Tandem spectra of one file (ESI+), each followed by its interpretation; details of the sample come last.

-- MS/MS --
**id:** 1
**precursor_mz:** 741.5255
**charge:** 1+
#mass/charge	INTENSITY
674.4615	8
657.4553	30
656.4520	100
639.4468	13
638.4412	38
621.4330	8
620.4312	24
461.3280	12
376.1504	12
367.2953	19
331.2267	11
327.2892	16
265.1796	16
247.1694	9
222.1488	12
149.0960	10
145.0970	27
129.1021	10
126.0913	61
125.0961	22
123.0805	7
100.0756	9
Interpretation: Ion C40H73N2O10+, likely [M+NH4]+ of C40H69NO10; structure open. Observed at 7.9 min.
Possible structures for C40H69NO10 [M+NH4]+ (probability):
  COC1CC(CC2CCC(C)C(C(C)C(N)=O)O2)OC2(OC(C)(C3CCC(C)(C4OC(C5OC(O)(CO)C(C)CC5C)CC4C)O3)CC2C)C1C (in silico): 0.13
  COC1CC(CC(O)CCC(C)C=C(C)C(N)=O)OC2(OC(C)(C3CCC(C)(C4OC(C5OC(O)(CO)C(C)CC5C)CC4C)O3)CC2C)C1C (in silico): 0.03
  none of these: 0.84
Peak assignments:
  674.4615: C39H64NO8+
  656.4520: C39H62NO7+
  638.4412: C39H60NO6+
  376.1504: C20H24O7+•
  367.2953: C21H39N2O3+
  331.2267: C21H31O3+
  327.2892: C20H39O3+
  265.1796: C16H25O3+
  247.1694: C16H23O2+
  222.1488: C13H20NO2+
  149.0960: C10H13O+
  145.0970: C6H13N2O2+
  129.1021: C6H13N2O+
  126.0913: C7H12NO+
  125.0961: C8H13O+
  123.0805: C8H11O+
  100.0756: C5H10NO+

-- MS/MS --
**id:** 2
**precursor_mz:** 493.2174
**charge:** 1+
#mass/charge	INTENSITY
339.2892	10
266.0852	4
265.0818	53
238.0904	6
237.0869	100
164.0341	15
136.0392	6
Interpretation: Ion C24H33N2O9+, likely [M+H]+ of C24H32N2O9; structure open. Class: Benzene and substituted derivatives. Observed at 7.4 min.
Possible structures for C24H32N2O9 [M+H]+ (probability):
  Antimycin A5b, CCC1C(=O)OC(C)C(NC(=O)c2cccc(NC=O)c2O)C(=O)OC(C)C1OC(=O)CC(C)C: 0.10
  CCCC1C(=O)OC(C)C(NC(=O)c2cccc(NC=O)c2O)C(=O)OC(C)C1OC(=O)C(C)C (in silico): 0.06
  CCCCC1C(=O)OC(C)C(NC(=O)c2cccc(NC=O)c2O)C(=O)OC(C)C1OC(=O)CC (in silico): 0.03
  none of these: 0.81
Peak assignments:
  265.0818: C12H13N2O5+
  237.0869: C11H13N2O4+
  164.0341: C8H6NO3+
  136.0392: C7H6NO2+

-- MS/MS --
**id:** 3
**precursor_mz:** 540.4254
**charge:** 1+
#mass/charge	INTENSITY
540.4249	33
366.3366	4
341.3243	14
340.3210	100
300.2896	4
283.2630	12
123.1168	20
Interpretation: The ion is C31H58NO6+. Class: Fatty Acyls. Observed at 7.6 min.
Peak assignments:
  540.4249: C31H58NO6+ precursor
  366.3366: C23H44NO2+
  340.3210: C21H42NO2+
  300.2896: C18H38NO2+
  283.2630: C18H35O2+
  123.1168: C9H15+

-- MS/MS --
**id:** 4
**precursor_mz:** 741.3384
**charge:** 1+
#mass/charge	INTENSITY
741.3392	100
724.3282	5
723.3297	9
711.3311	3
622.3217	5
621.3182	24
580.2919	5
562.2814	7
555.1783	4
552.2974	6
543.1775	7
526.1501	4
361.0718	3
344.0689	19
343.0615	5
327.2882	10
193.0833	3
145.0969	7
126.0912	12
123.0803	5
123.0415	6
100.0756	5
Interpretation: Ion C40H49ClF3N4O4+; neutral C40H48ClF3N4O4, RDBE 17; structure open. Observed at 7.6 min.
Peak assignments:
  741.3392: C40H49ClF3N4O4+ precursor
  723.3297: C40H47ClF3N4O3+
  555.1783: C31H29ClF3NO3+•
  543.1775: C28H27ClF3N4O2+
  526.1501: C28H24ClF3N3O2+
  327.2882: C20H39O3+
  193.0833: C9H12F3O+
  145.0969: C6H13N2O2+
  126.0912: C7H12NO+
  123.0803: C8H11O+
  123.0415: C5H6F3+
  100.0756: C5H10NO+

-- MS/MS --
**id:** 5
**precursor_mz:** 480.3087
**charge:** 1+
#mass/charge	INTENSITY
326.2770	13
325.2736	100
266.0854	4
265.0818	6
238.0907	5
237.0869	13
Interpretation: The ion is C23H47NO7P+. Observed at 7.2 min.
Peak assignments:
  325.2736: C20H37O3+

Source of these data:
MS platform: Q Exactive
Method: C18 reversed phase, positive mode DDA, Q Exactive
Run type: pooled QC
Title: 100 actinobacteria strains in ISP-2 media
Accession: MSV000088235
